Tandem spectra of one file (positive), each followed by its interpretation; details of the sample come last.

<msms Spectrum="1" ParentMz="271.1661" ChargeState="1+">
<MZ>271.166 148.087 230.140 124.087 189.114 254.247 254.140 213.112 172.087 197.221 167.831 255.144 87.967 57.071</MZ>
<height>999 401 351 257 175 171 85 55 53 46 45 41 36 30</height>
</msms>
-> Ion formula C14H19N6+; adduct and structure open. This ion alone may not settle the call. (p = 0.97). Retention time: 11.8 min.
Peak assignments: 57.071 C4H9+; 124.087 C6H10N3+ (loss of C8H9N3); 148.087 C8H10N3+ (loss of C6H9N3); 172.087 C10H10N3+ (loss of C4H9N3); 189.114 C10H13N4+ (loss of C4H6N2); 230.140 C12H16N5+ (loss of C2H3N); 254.140 C14H16N5+ (loss of NH3); 271.166 precursor

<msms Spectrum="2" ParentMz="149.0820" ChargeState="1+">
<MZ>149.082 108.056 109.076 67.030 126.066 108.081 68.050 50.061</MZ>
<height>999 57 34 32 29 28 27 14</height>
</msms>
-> Ion formula C7H9N4+; adduct and structure open. (p = 1.00). Retention time: 11.7 min.
Peak assignments: 67.030 C3H3N2+ (loss of C4H6N2); 68.050 C4H6N+ (loss of C3H3N3); 108.056 C5H6N3+ (loss of C2H3N); 109.076 C6H9N2+ (loss of CN2); 149.082 precursor

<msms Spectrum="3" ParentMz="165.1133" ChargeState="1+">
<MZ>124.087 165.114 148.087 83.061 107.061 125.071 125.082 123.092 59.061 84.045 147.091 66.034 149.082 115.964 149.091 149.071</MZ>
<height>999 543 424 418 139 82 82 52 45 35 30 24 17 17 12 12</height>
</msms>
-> Ion formula C8H13N4+; adduct and structure open. (p = 1.00). Retention time: 11.8 min.
Peak assignments: 59.061 C2H7N2+ (loss of C6H6N2); 83.061 C4H7N2+ (loss of C4H6N2); 107.061 C6H7N2+ (loss of C2H6N2); 123.092 C7H11N2+ (loss of CH2N2); 124.087 C6H10N3+ (loss of C2H3N); 125.082 C5H9N4+ (loss of C3H4); 148.087 C8H10N3+ (loss of NH3); 165.114 precursor

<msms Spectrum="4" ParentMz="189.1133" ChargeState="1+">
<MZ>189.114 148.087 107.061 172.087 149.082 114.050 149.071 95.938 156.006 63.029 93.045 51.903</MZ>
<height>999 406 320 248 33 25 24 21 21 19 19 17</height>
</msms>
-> Ion formula C10H13N4+; adduct and structure open. (p = 0.99). Retention time: 11.8 min.
Peak assignments: 93.045 C5H5N2+ (loss of C5H8N2); 107.061 C6H7N2+ (loss of C4H6N2); 148.087 C8H10N3+ (loss of C2H3N); 149.082 C7H9N4+ (loss of C3H4); 172.087 C10H10N3+ (loss of NH3); 189.114 precursor

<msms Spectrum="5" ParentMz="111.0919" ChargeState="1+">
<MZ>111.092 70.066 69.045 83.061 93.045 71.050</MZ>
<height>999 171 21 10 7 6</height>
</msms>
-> Ion formula C6H11N2+; adduct and structure open. (p = 1.00). Retention time: 11.8 min.
Peak assignments: 69.045 C3H5N2+ (loss of C3H6); 70.066 C4H8N+ (loss of C2H3N); 83.061 C4H7N2+ (loss of C2H4); 111.092 precursor

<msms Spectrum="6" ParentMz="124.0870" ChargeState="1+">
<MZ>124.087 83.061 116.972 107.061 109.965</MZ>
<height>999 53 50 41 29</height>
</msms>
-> Ion formula C6H10N3+; adduct and structure open. (p = 1.00). Retention time: 11.7 min.
Peak assignments: 83.061 C4H7N2+ (loss of C2H3N); 107.061 C6H7N2+ (loss of NH3); 124.087 precursor

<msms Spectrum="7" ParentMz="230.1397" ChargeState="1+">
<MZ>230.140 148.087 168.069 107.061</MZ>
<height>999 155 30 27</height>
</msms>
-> Likely formula C12H15N5 ([M+H]+, ion C12H16N5+). (p = 0.90). Retention time: 11.7 min.
Peak assignments: 107.061 C6H7N2+ (loss of C6H9N3); 148.087 C8H10N3+ (loss of C4H6N2); 168.069 C11H8N2+•; 230.140 precursor

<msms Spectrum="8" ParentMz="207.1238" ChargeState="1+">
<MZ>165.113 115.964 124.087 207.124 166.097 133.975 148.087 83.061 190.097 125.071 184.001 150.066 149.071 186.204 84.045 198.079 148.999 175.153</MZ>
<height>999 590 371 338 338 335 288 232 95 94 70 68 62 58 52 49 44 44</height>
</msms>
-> Ion formula C10H15N4O+; adduct and structure open. (p = 0.95). Retention time: 11.8 min.
Peak assignments: 83.061 C4H7N2+ (loss of C6H8N2O); 84.045 C4H6NO+ (loss of C6H9N3); 124.087 C6H10N3+ (loss of C4H5NO); 125.071 C6H9N2O+ (loss of C4H6N2); 148.087 C8H10N3+ (loss of C2H5NO); 149.071 C8H9N2O+ (loss of C2H6N2); 150.066 C7H8N3O+ (loss of C3H7N); 165.113 C8H13N4+ (loss of C2H2O); 166.097 C8H12N3O+ (loss of C2H3N); 190.097 C10H12N3O+ (loss of NH3); 207.124 precursor

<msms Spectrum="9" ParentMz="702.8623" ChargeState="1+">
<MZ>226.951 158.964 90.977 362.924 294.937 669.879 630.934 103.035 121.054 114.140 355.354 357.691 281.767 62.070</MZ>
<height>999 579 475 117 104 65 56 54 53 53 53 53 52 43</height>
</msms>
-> Not annotated. Retention time: 11.8 min.

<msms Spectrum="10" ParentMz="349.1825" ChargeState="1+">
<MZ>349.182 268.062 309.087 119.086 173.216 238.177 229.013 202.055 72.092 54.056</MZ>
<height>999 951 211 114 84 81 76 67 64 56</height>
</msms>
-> Unknown. Retention time: 11.8 min.

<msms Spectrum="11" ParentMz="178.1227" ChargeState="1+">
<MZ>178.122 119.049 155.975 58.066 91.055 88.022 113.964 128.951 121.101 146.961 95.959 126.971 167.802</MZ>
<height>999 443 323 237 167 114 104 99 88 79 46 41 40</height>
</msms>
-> Ion formula C11H16NO+; adduct and structure open. (p = 1.00). Retention time: 8.6 min.
Peak assignments: 58.066 C3H8N+ (loss of C8H8O); 91.055 C7H7+ (loss of C4H9NO); 119.049 C8H7O+ (loss of C3H9N); 178.122 precursor
Candidates for C11H16NO [M]+, with the chance of each: 28% (2-formylphenyl)methyl-trimethylazanium, C[N+](C)(C)Cc1ccccc1C=O; 17% trimethyl(phenacyl)azanium, C[N+](C)(C)CC(=O)c1ccccc1; 11% (3-formylphenyl)methyl-trimethylazanium, C[N+](C)(C)Cc1cccc(C=O)c1; 7% (4-formylphenyl)methyl-trimethylazanium, C[N+](C)(C)Cc1ccc(C=O)cc1; 37% not listed

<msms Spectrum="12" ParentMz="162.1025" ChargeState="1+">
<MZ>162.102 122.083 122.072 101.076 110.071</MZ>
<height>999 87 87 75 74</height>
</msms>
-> Likely formula C9H11N3 ([M+H]+, ion C9H12N3+). (p = 0.94). Retention time: 11.7 min.
Peak assignments: 110.071 C5H8N3+ (loss of C4H4); 122.072 C6H8N3+ (loss of C3H4); 122.083 C7H10N2+•; 162.102 precursor
Candidates for C9H11N3 [M+H]+, with the chance of each: 10% N-but-3-ynyl-5-methylpyridazin-3-amine, C#CCCNc1cc(C)cnn1; 5% N-but-3-ynyl-6-methylpyridazin-3-amine, C#CCCNc1ccc(C)nn1; 3% 4-N-but-3-ynylpyridine-2,4-diamine, C#CCCNc1ccnc(N)c1; 82% not listed

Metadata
Organism or sample type: Rattus norvegicus
MS platform: Q Exactive
Preparation in this study: Feces extracted in 50% methanol with bead homogenization, lyophilized, resuspended in 50% MeOH with sulfadimethoxine. Plasma extracted in 80% methanol. Vanquish UHPLC, Kinetex C18 column, Q Exactive, positive mode.
Study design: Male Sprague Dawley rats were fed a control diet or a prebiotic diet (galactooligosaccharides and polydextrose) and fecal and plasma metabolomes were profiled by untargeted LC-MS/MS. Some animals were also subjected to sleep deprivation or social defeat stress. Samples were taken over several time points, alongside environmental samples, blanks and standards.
Run details: time: time point 2; extract: methanol-water methanol-water (1:1); strain: Sprague Dawley; material: feces; treatment: prebiotic diet (GOS and polydextrose); method: C18 reverse phase, positive mode, Q Exactive; latitude and longitude as deposited: 42.06 N, 87.67 W
Study: ONR Primary - Stool and Plasma
